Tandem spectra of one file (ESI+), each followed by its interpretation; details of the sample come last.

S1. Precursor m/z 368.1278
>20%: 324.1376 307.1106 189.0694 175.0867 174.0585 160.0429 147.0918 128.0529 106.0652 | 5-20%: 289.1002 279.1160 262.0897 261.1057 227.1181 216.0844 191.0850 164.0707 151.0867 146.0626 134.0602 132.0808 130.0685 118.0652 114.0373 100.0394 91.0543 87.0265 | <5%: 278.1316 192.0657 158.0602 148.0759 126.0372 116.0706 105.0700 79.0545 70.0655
Likely formula C16H21N3O5S ([M+H]+, ion C16H22N3O5S+). Class: Carboxylic acids and derivatives. Confidence 0.94. Eluted at 7.7 min.
Peak formulas, by exact mass: m/z 324.1376 C15H22N3O3S+ (CO2 lost); m/z 307.1106 C15H19N2O3S+ (CH3NO2 lost); m/z 289.1002 C15H17N2O2S+ (CH5NO3 lost); m/z 279.1160 C14H19N2O2S+ (C2H3NO3 lost); m/z 278.1316 C14H20N3OS+ (C2H2O4 lost); m/z 262.0897 C14H16NO2S+ (C2H6N2O3 lost); m/z 261.1057 C14H17N2OS+ (C2H5NO4 lost); m/z 227.1181 C14H15N2O+ (C2H7NO4S lost); m/z 216.0844 C13H14NS+ (C3H8N2O5 lost); m/z 192.0657 C10H10NO3+ (C6H12N2O2S lost); m/z 175.0867 C10H11N2O+ (C6H11NO4S lost); m/z 174.0585 C7H12NO2S+ (C9H10N2O3 lost); m/z 164.0707 C9H10NO2+; m/z 160.0429 C6H10NO2S+; m/z 158.0602 C10H8NO+; m/z 151.0867 C8H11N2O+; m/z 148.0759 C9H10NO+; m/z 147.0918 C9H11N2+; m/z 146.0626 C6H12NOS+; m/z 134.0602 C8H8NO+; m/z 132.0808 C9H10N+; m/z 130.0685 C6H12NS+; m/z 128.0529 C6H10NS+; m/z 118.0652 C8H8N+; m/z 116.0706 C5H10NO2+; m/z 114.0373 C5H8NS+; m/z 106.0652 C7H8N+; m/z 105.0700 C8H9+; m/z 100.0394 C4H6NO2+; m/z 91.0543 C7H7+; m/z 87.0265 C4H7S+; m/z 79.0545 C6H7+
Possible structures for C16H21N3O5S [M+H]+ (probability): 0.48 CC1(C)SC(C(NC(=O)C(N)c2ccccc2)C(=O)O)NC1C(=O)O; 0.52 other

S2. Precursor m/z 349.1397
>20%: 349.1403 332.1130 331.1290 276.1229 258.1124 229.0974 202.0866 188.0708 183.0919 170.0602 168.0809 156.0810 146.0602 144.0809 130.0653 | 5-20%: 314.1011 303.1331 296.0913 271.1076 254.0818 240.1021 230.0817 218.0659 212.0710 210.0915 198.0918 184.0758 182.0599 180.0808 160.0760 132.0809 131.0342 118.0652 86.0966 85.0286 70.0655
Ion formula C17H21N2O6+; adduct and structure open. Confidence 1.00. Eluted at 7.6 min.
Peak formulas, by exact mass: m/z 349.1403 precursor; m/z 332.1130 C17H18NO6+ (NH3 lost); m/z 331.1290 C17H19N2O5+ (H2O lost); m/z 303.1331 C16H19N2O4+ (CH2O2 lost); m/z 296.0913 C17H14NO4+ (2 H2O + NH3 lost); m/z 276.1229 C15H18NO4+ (C2H3NO2 lost); m/z 271.1076 C15H15N2O3+ (C2H6O3 lost); m/z 258.1124 C15H16NO3+ (C2H5NO3 lost); m/z 254.0818 C15H12NO3+ (C2H9NO3 lost); m/z 240.1021 C15H14NO2+ (C2H7NO4 lost); m/z 230.0817 C13H12NO3+ (C4H9NO3 lost); m/z 229.0974 C13H13N2O2+ (C4H8O4 lost); m/z 218.0659 C8H12NO6+ (C9H9N lost); m/z 212.0710 C13H10NO2+ (C4H11NO4 lost); m/z 210.0915 C14H12NO+ (C3H9NO5 lost); m/z 202.0866 C12H12NO2+ (C5H9NO4 lost); m/z 198.0918 C13H12NO+ (C4H9NO5 lost); m/z 188.0708 C11H10NO2+ (C6H11NO4 lost); m/z 184.0758 C12H10NO+ (C5H11NO5 lost); m/z 183.0919 C12H11N2+ (C5H10O6 lost); m/z 182.0599 C12H8NO+ (C5H13NO5 lost); m/z 180.0808 C13H10N+ (C4H11NO6 lost); m/z 170.0602 C11H8NO+ (C6H13NO5 lost); m/z 168.0809 C12H10N+ (C5H11NO6 lost); m/z 160.0760 C10H10NO+ (C7H11NO5 lost); m/z 156.0810 C11H10N+ (C6H11NO6 lost); m/z 146.0602 C9H8NO+; m/z 144.0809 C10H10N+; m/z 132.0809 C9H10N+; m/z 131.0342 C5H7O4+; m/z 130.0653 C9H8N+; m/z 118.0652 C8H8N+; m/z 86.0966 C5H12N+; m/z 85.0286 C4H5O2+; m/z 70.0655 C4H8N+

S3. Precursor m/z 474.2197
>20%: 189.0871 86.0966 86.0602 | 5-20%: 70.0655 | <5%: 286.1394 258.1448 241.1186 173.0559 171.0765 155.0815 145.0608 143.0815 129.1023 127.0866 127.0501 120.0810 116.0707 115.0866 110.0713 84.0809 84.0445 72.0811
Ion formula C19H32N5O9+; adduct and structure open. Confidence 0.98. Eluted at 7.7 min.
Peak formulas, by exact mass: m/z 189.0871 C7H13N2O4+; m/z 86.0966 C5H12N+; m/z 86.0602 C4H8NO+; m/z 70.0655 C4H8N+

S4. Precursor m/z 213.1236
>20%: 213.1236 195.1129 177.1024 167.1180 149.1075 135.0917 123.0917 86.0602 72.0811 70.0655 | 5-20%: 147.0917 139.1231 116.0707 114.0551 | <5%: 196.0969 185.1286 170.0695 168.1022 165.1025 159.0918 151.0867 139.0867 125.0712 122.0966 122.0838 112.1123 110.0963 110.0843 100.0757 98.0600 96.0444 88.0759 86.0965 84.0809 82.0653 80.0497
Ion formula C10H17N2O3+; adduct and structure open. Class: Carboxylic acids and derivatives. Possibly formed in the source. Confidence 1.00. Eluted at 7.5 min.
Peak formulas, by exact mass: m/z 213.1236 precursor; m/z 195.1129 C10H15N2O2+ (H2O lost); m/z 185.1286 C9H17N2O2+ (CO lost); m/z 177.1024 C10H13N2O+ (2 H2O lost); m/z 167.1180 C9H15N2O+ (CH2O2 lost); m/z 165.1025 C9H13N2O+ (CH4O2 lost); m/z 159.0918 C10H11N2+ (3 H2O lost); m/z 151.0867 C8H11N2O+ (C2H6O2 lost); m/z 149.1075 C9H13N2+ (CH2O2 + H2O lost); m/z 147.0917 C9H11N2+ (CH6O3 lost); m/z 139.1231 C8H15N2+ (C2H2O3 lost); m/z 139.0867 C7H11N2O+ (C3H6O2 lost); m/z 135.0917 C8H11N2+ (C2H6O3 lost); m/z 123.0917 C7H11N2+ (C3H6O3 lost); m/z 122.0966 C8H12N+ (C2H5NO3 lost); m/z 116.0707 C5H10NO2+ (C5H7NO lost); m/z 114.0551 C5H8NO2+ (C5H9NO lost); m/z 100.0757 C5H10NO+ (C5H7NO2 lost); m/z 86.0602 C4H8NO+ (C6H9NO2 lost); m/z 80.0497 C5H6N+ (C5H11NO3 lost); m/z 72.0811 C4H10N+ (C6H7NO3 lost); m/z 70.0655 C4H8N+ (C6H9NO3 lost)

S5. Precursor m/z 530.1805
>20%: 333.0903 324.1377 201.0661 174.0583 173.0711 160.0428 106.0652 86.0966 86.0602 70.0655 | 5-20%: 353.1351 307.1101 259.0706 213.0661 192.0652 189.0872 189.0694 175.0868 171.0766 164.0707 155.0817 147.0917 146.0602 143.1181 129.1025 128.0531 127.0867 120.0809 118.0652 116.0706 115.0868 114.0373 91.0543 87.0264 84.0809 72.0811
Likely formula C22H31N3O10S ([M+H]+, ion C22H32N3O10S+). Class: Carboxylic acids and derivatives. Confidence 0.95. Eluted at 7.6 min.
Peak formulas, by exact mass: m/z 353.1351 C16H21N2O7+ (C6H11NO3S lost); m/z 333.0903 C16H17N2O4S+ (C6H15NO6 lost); m/z 324.1377 C15H22N3O3S+; m/z 307.1101 C15H19N2O3S+; m/z 259.0706 C13H11N2O4+; m/z 213.0661 C12H9N2O2+; m/z 201.0661 C11H9N2O2+; m/z 192.0652 C10H10NO3+; m/z 189.0872 C7H13N2O4+; m/z 175.0868 C10H11N2O+; m/z 174.0583 C7H12NO2S+; m/z 173.0711 C10H9N2O+; m/z 171.0766 C7H11N2O3+; m/z 164.0707 C9H10NO2+; m/z 160.0428 C6H10NO2S+; m/z 155.0817 C7H11N2O2+; m/z 147.0917 C9H11N2+; m/z 146.0602 C9H8NO+; m/z 143.1181 C7H15N2O+; m/z 129.1025 C6H13N2O+; m/z 128.0531 C6H10NS+; m/z 127.0867 C6H11N2O+; m/z 120.0809 C8H10N+; m/z 118.0652 C8H8N+; m/z 116.0706 C5H10NO2+; m/z 115.0868 C5H11N2O+; m/z 114.0373 C5H8NS+; m/z 106.0652 C7H8N+; m/z 91.0543 C7H7+; m/z 87.0264 C4H7S+; m/z 86.0966 C5H12N+; m/z 86.0602 C4H8NO+; m/z 84.0809 C5H10N+; m/z 72.0811 C4H10N+; m/z 70.0655 C4H8N+
Possible structures for C22H31N3O10S [M+H]+ (probability): 0.15 CC1(C)SC(C(NC(=O)C(N)c2ccccc2)C(=O)OC2OC(CO)C(O)C(O)C2O)NC1C(=O)O (in silico); 0.85 other

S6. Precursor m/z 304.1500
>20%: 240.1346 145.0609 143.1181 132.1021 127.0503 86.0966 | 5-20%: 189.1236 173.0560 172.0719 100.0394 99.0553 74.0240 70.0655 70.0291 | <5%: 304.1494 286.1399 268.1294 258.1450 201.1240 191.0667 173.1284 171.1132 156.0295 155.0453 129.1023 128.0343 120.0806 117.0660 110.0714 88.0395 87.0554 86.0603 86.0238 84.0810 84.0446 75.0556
Likely formula C12H21N3O6 ([M+H]+, ion C12H22N3O6+). Class: Polypeptides. Confidence 0.98. Eluted at 7.6 min.
Peak formulas, by exact mass: m/z 304.1494 precursor; m/z 240.1346 C11H18N3O3+ (CH2O2 + H2O lost); m/z 189.1236 C8H17N2O3+ (C4H5NO3 lost); m/z 173.0560 C6H9N2O4+ (C6H13NO2 lost); m/z 172.0719 C6H10N3O3+ (C6H12O3 lost); m/z 145.0609 C5H9N2O3+ (C7H13NO3 lost); m/z 143.1181 C7H15N2O+ (C5H7NO5 lost); m/z 132.1021 C6H14NO2+ (C6H8N2O4 lost); m/z 128.0343 C5H6NO3+ (C7H16N2O3 lost); m/z 127.0503 C5H7N2O2+ (C7H15NO4 lost); m/z 100.0394 C4H6NO2+; m/z 99.0553 C4H7N2O+; m/z 86.0966 C5H12N+; m/z 84.0446 C4H6NO+; m/z 75.0556 C2H7N2O+; m/z 74.0240 C2H4NO2+; m/z 70.0655 C4H8N+; m/z 70.0291 C3H4NO+
Possible structures for C12H21N3O6 [M+H]+ (probability): 0.16 Asp-Gly-Leu, CC(C)CC(NC(=O)CNC(=O)C(N)CC(=O)O)C(=O)O; 0.09 Asp-Gly-Ile, CCC(C)C(NC(=O)CNC(=O)C(N)CC(=O)O)C(=O)O; 0.75 other

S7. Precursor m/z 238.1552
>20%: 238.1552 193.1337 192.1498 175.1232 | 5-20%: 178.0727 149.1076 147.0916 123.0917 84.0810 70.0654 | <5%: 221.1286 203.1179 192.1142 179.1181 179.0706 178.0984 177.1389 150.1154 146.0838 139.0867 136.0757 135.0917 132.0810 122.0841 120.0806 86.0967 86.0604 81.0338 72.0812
Likely formula C12H19N3O2 ([M+H]+, ion C12H20N3O2+). Class: Carboxylic acids and derivatives. Confidence 0.85. Eluted at 7.6 min.
Peak formulas, by exact mass: m/z 238.1552 precursor; m/z 193.1337 C11H17N2O+ (CH3NO lost); m/z 192.1498 C11H18N3+ (CH2O2 lost); m/z 178.0727 C9H10N2O2+•; m/z 175.1232 C11H15N2+ (CH5NO2 lost); m/z 149.1076 C9H13N2+ (C3H7NO2 lost); m/z 147.0916 C9H11N2+ (C3H9NO2 lost); m/z 123.0917 C7H11N2+ (C5H9NO2 lost); m/z 84.0810 C5H10N+ (C7H10N2O2 lost); m/z 70.0654 C4H8N+ (C8H12N2O2 lost)

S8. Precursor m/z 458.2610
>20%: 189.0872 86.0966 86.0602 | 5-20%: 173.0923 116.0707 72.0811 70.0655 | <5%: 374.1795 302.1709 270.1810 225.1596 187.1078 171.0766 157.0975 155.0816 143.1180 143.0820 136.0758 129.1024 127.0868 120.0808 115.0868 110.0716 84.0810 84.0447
Ion formula C20H36N5O7+; adduct and structure open. Class: Carboxylic acids and derivatives. Confidence 0.98. Eluted at 7.6 min.
Peak formulas, by exact mass: m/z 189.0872 C7H13N2O4+; m/z 173.0923 C7H13N2O3+; m/z 116.0707 C5H10NO2+; m/z 86.0966 C5H12N+; m/z 86.0602 C4H8NO+; m/z 72.0811 C4H10N+; m/z 70.0655 C4H8N+

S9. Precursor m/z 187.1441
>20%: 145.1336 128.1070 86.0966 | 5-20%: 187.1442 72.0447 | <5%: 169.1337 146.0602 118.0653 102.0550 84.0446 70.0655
N-(5-acetamidopentyl)acetamide, C9H18N2O2, [M+H]+, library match (level 2). SMILES CC(=O)NCCCCCNC(C)=O Regioisomers cannot be ruled out by MS2. (Organic acids and derivatives > Carboxylic acids and derivatives). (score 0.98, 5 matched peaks). Eluted at 7.6 min.
Peak formulas, by exact mass: m/z 187.1442 precursor; m/z 169.1337 C9H17N2O+ (H2O lost); m/z 145.1336 C7H17N2O+ (C2H2O lost); m/z 128.1070 C7H14NO+ (C2H5NO lost); m/z 86.0966 C5H12N+ (C4H7NO2 lost); m/z 72.0447 C3H6NO+ (C6H13NO lost)

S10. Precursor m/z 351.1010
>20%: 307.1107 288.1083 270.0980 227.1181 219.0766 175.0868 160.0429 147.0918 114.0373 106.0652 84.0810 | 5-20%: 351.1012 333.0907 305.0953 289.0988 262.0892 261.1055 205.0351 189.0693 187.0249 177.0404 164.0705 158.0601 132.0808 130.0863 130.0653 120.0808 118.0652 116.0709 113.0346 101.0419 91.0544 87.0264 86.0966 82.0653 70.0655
Likely formula C16H18N2O5S ([M+H]+, ion C16H19N2O5S+). Confidence 0.95. Eluted at 7.7 min.
Peak formulas, by exact mass: m/z 351.1012 precursor; m/z 333.0907 C16H17N2O4S+ (H2O lost); m/z 307.1107 C15H19N2O3S+ (CO2 lost); m/z 305.0953 C15H17N2O3S+ (CH2O2 lost); m/z 262.0892 C14H16NO2S+ (C2H3NO3 lost); m/z 261.1055 C14H17N2OS+ (C2H2O4 lost); m/z 227.1181 C14H15N2O+ (C2H4O4S lost); m/z 219.0766 C11H11N2O3+ (C5H8O2S lost); m/z 175.0868 C10H11N2O+ (C6H8O4S lost); m/z 164.0705 C9H10NO2+ (C7H9NO3S lost); m/z 160.0429 C6H10NO2S+ (C10H9NO3 lost); m/z 158.0601 C10H8NO+ (C6H11NO4S lost); m/z 147.0918 C9H11N2+; m/z 132.0808 C9H10N+; m/z 130.0863 C6H12NO2+; m/z 130.0653 C9H8N+; m/z 120.0808 C8H10N+; m/z 118.0652 C8H8N+; m/z 116.0709 C5H10NO2+; m/z 114.0373 C5H8NS+; m/z 113.0346 C4H5N2O2+; m/z 106.0652 C7H8N+; m/z 101.0419 C5H9S+; m/z 91.0544 C7H7+; m/z 87.0264 C4H7S+; m/z 86.0966 C5H12N+; m/z 84.0810 C5H10N+; m/z 82.0653 C5H8N+; m/z 70.0655 C4H8N+
Possible structures for C16H18N2O5S [M+H]+ (probability): 0.11 CC1(C)SC2C(NC(=O)C(O)c3ccccc3)C(=O)N2C1C(=O)O; 0.03 CC1CSC2C(NC(=O)C(O)c3ccccc3)C(=O)N2C1C(=O)O; 0.86 other

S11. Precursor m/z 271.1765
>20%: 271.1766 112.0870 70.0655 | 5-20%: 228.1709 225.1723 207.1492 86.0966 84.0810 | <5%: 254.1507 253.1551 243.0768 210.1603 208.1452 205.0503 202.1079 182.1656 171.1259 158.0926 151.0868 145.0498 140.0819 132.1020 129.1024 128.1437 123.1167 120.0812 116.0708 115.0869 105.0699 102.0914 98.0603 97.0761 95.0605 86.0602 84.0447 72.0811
Likely formula C12H22N4O3 ([M+H]+, ion C12H23N4O3+). Class: Carboxylic acids and derivatives. Confidence 0.89. Eluted at 7.6 min.
Peak formulas, by exact mass: m/z 271.1766 precursor; m/z 254.1507 C12H20N3O3+ (NH3 lost); m/z 228.1709 C11H22N3O2+ (HNCO lost); m/z 208.1452 C11H18N3O+ (CH5NO2 lost); m/z 182.1656 C10H20N3+ (C2H3NO3 lost); m/z 158.0926 C6H12N3O2+ (C6H11NO lost); m/z 140.0819 C6H10N3O+ (C6H13NO2 lost); m/z 112.0870 C5H10N3+ (C7H13NO3 lost); m/z 97.0761 C5H9N2+ (C7H14N2O3 lost); m/z 86.0966 C5H12N+ (C7H11N3O3 lost); m/z 84.0810 C5H10N+ (C7H13N3O3 lost); m/z 70.0655 C4H8N+

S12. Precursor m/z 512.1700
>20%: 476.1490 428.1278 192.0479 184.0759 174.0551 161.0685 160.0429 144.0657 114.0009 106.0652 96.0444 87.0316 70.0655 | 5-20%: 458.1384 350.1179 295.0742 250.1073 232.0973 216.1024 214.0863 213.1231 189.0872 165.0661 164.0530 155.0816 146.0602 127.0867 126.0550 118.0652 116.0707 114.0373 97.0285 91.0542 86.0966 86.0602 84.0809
Likely formula C22H29N3O9S ([M+H]+, ion C22H30N3O9S+). Class: Peptidomimetics. Confidence 0.96. Eluted at 7.8 min.
Peak formulas, by exact mass: m/z 476.1490 C22H26N3O7S+ (2 H2O lost); m/z 458.1384 C22H24N3O6S+ (3 H2O lost); m/z 428.1278 C21H22N3O5S+ (CH8O4 lost); m/z 350.1179 C16H20N3O4S+ (C6H10O5 lost); m/z 295.0742 C13H15N2O4S+; m/z 250.1073 C13H16NO4+; m/z 232.0973 C13H14NO3+; m/z 216.1024 C13H14NO2+; m/z 213.1231 C10H17N2O3+; m/z 192.0479 C10H10NOS+; m/z 189.0872 C7H13N2O4+; m/z 174.0551 C10H8NO2+; m/z 165.0661 C8H9N2O2+; m/z 164.0530 C9H10NS+; m/z 160.0429 C6H10NO2S+; m/z 155.0816 C7H11N2O2+; m/z 146.0602 C9H8NO+; m/z 144.0657 C6H10NO3+; m/z 127.0867 C6H11N2O+; m/z 126.0550 C6H8NO2+; m/z 118.0652 C8H8N+; m/z 116.0707 C5H10NO2+; m/z 114.0373 C5H8NS+; m/z 114.0009 C4H4NOS+; m/z 106.0652 C7H8N+; m/z 97.0285 C5H5O2+; m/z 96.0444 C5H6NO+; m/z 91.0542 C7H7+; m/z 86.0966 C5H12N+; m/z 86.0602 C4H8NO+; m/z 84.0809 C5H10N+; m/z 70.0655 C4H8N+
Possible structures for C22H29N3O9S [M+H]+ (probability): 0.11 CC1(C)SC2C(NC(=O)C(NCC(=O)C(O)C(O)C(O)CO)c3ccccc3)C(=O)N2C1C(=O)O (in silico); 0.06 CC1(C)SC2C(NC(=O)C(NC(C=O)C(O)C(O)C(O)CO)c3ccccc3)C(=O)N2C1C(=O)O (in silico); 0.83 other

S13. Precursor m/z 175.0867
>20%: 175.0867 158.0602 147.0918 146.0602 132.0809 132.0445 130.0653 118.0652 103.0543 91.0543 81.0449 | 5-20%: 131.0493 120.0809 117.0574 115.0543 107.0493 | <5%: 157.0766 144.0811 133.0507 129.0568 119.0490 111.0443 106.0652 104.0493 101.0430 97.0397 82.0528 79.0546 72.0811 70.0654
Ion formula C10H11N2O+; adduct and structure open. Confidence 0.99. Eluted at 7.6 min.
Peak formulas, by exact mass: m/z 175.0867 precursor; m/z 158.0602 C10H8NO+ (NH3 lost); m/z 157.0766 C10H9N2+ (H2O lost); m/z 147.0918 C9H11N2+ (CO lost); m/z 146.0602 C9H8NO+ (CH3N lost); m/z 132.0809 C9H10N+ (HNCO lost); m/z 132.0445 C8H6NO+ (C2H5N lost); m/z 131.0493 C9H7O+ (CH4N2 lost); m/z 130.0653 C9H8N+ (CH3NO lost); m/z 120.0809 C8H10N+ (C2HNO lost); m/z 118.0652 C8H8N+ (C2H3NO lost); m/z 117.0574 C8H7N+•; m/z 115.0543 C9H7+ (CH4N2O lost); m/z 107.0493 C7H7O+ (C3H4N2 lost); m/z 104.0493 C7H6N+ (C3H5NO lost); m/z 103.0543 C8H7+ (C2H4N2O lost); m/z 91.0543 C7H7+ (C3H4N2O lost); m/z 81.0449 C4H5N2+ (C6H6O lost)

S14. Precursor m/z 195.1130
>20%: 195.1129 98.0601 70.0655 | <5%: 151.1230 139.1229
Ion formula C10H15N2O2+; adduct and structure open. Confidence 1.00. Eluted at 7.7 min.
Peak formulas, by exact mass: m/z 195.1129 precursor; m/z 98.0601 C5H8NO+ (C5H7NO lost); m/z 70.0655 C4H8N+ (C6H7NO2 lost)

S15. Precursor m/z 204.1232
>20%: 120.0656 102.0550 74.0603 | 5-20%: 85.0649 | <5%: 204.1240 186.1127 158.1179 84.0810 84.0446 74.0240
Ion formula C9H18NO4+; adduct and structure open. Class: Carboxylic acids and derivatives. Confidence 1.00. Eluted at 7.7 min.
Peak formulas, by exact mass: m/z 204.1240 precursor; m/z 120.0656 C4H10NO3+ (C5H8O lost); m/z 102.0550 C4H8NO2+ (C5H10O2 lost); m/z 85.0649 C5H9O+ (C4H9NO3 lost); m/z 74.0603 C3H8NO+ (C6H10O3 lost); m/z 74.0240 C2H4NO2+ (C7H14O2 lost)

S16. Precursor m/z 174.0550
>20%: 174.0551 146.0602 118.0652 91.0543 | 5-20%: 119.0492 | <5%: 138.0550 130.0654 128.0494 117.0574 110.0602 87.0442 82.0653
Ion formula C10H8NO2+; adduct and structure open. Possibly formed in the source. Confidence 1.00. Eluted at 7.8 min.
Peak formulas, by exact mass: m/z 174.0551 precursor; m/z 146.0602 C9H8NO+ (CO lost); m/z 128.0494 C9H6N+ (CH2O2 lost); m/z 119.0492 C8H7O+ (C2HNO lost); m/z 118.0652 C8H8N+ (C2O2 lost); m/z 91.0543 C7H7+ (C3HNO2 lost)

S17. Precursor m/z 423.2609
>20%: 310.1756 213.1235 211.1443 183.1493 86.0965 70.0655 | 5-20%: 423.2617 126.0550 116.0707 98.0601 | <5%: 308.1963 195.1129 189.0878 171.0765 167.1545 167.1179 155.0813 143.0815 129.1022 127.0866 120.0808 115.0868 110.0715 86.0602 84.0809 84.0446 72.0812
Likely formula C21H34N4O5 ([M+H]+, ion C21H35N4O5+). Class: Polypeptides. Confidence 0.95. Eluted at 7.5 min.
Peak formulas, by exact mass: m/z 423.2617 precursor; m/z 310.1756 C15H24N3O4+ (C6H11NO lost); m/z 213.1235 C10H17N2O3+; m/z 211.1443 C11H19N2O2+; m/z 195.1129 C10H15N2O2+; m/z 183.1493 C10H19N2O+; m/z 126.0550 C6H8NO2+; m/z 116.0707 C5H10NO2+; m/z 98.0601 C5H8NO+; m/z 86.0965 C5H12N+; m/z 70.0655 C4H8N+
Possible structures for C21H34N4O5 [M+H]+ (probability): 0.12 CC(C)CC(N)C(=O)N1CCCC1C(=O)N1CCCC1C(=O)N1CCCC1C(=O)O (in silico); 0.09 CCC(C)C(N)C(=O)N1CCCC1C(=O)N1CCCC1C(=O)N1CCCC1C(=O)O (in silico); 0.79 other

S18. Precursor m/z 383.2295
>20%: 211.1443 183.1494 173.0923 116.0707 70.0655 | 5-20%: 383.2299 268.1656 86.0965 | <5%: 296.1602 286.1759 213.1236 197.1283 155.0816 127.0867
Likely formula C18H30N4O5 ([M+H]+, ion C18H31N4O5+). Class: Polypeptides. Confidence 0.97. Eluted at 7.8 min.
Peak formulas, by exact mass: m/z 383.2299 precursor; m/z 268.1656 C13H22N3O3+ (C5H9NO2 lost); m/z 211.1443 C11H19N2O2+ (C7H12N2O3 lost); m/z 183.1494 C10H19N2O+; m/z 173.0923 C7H13N2O3+; m/z 116.0707 C5H10NO2+; m/z 86.0965 C5H12N+; m/z 70.0655 C4H8N+
Possible structures for C18H30N4O5 [M+H]+ (probability): 0.07 CCC(C)C(NC(=O)C1CCCN1)C(=O)NCC(=O)N1CCCC1C(=O)O (in silico); 0.06 CC(C)CC(NC(=O)C1CCCN1)C(=O)NCC(=O)N1CCCC1C(=O)O (in silico); 0.87 other

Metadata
Organism or sample type: Ampelomyces
Mass spectrometer: Q Exactive
Time: 1 month
Material: fungal Filtrate
Method: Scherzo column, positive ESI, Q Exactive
Extract: methanol-water (1:1)
Project: Tomato Endophyte Positive Mode
Accession: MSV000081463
